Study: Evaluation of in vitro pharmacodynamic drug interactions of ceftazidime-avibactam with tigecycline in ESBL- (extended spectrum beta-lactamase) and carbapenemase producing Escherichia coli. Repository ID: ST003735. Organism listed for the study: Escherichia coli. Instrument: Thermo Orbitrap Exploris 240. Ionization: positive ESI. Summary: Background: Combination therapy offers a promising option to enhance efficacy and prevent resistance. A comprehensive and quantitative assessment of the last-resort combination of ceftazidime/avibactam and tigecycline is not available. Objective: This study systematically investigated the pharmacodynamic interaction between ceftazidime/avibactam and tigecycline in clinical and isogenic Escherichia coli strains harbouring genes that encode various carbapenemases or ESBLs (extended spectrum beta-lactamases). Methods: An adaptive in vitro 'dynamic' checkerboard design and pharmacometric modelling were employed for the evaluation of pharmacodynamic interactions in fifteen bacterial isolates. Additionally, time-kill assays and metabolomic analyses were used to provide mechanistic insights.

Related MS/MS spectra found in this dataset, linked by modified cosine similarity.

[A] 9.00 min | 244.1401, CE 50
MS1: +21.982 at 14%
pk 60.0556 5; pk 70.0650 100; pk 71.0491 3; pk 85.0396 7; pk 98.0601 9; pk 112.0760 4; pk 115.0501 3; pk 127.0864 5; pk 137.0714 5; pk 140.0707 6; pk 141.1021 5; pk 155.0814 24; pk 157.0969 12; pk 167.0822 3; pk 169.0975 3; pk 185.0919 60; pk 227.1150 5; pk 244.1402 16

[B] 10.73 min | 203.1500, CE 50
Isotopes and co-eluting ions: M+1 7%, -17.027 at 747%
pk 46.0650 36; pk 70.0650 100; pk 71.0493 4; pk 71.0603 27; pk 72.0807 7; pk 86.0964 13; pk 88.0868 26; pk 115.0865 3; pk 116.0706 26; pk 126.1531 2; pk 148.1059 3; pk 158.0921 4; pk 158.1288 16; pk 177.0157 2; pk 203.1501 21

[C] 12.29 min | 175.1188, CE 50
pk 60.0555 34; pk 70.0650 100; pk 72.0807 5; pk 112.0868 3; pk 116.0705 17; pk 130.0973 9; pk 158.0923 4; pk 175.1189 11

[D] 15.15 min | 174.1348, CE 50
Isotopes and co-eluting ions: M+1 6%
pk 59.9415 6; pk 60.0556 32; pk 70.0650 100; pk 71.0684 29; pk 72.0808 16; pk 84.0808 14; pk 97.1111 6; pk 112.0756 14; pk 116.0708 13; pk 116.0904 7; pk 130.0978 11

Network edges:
C vs D: delta m/z 0.9840, +O -HN
B vs C: delta m/z 28.0312, +C2H4
A vs C: delta m/z 69.0213, +C3H3NO

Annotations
C: Peaks explained: 130.0973 C5H12N3O+, 116.0705 C5H10NO2+, 70.0650 C4H8N+. Neutral formula C6H14N4O2 ([M+H]+); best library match Arginine, SMILES N=C(N)NCCCC(N)C(=O)O. Stereochemistry is not determined.
D: Ion formula C6H16N5O+; adduct and structure open. (p = 0.98)
B: C8H19N4O2+; most likely C8H18N4O2 as [M+H]+. No structure assigned. Class: Carboxylic acids and derivatives.
A: C9H18N5O3+; most likely C9H17N5O3 as [M+H]+. No structure assigned. Class: Carboxylic acids and derivatives.
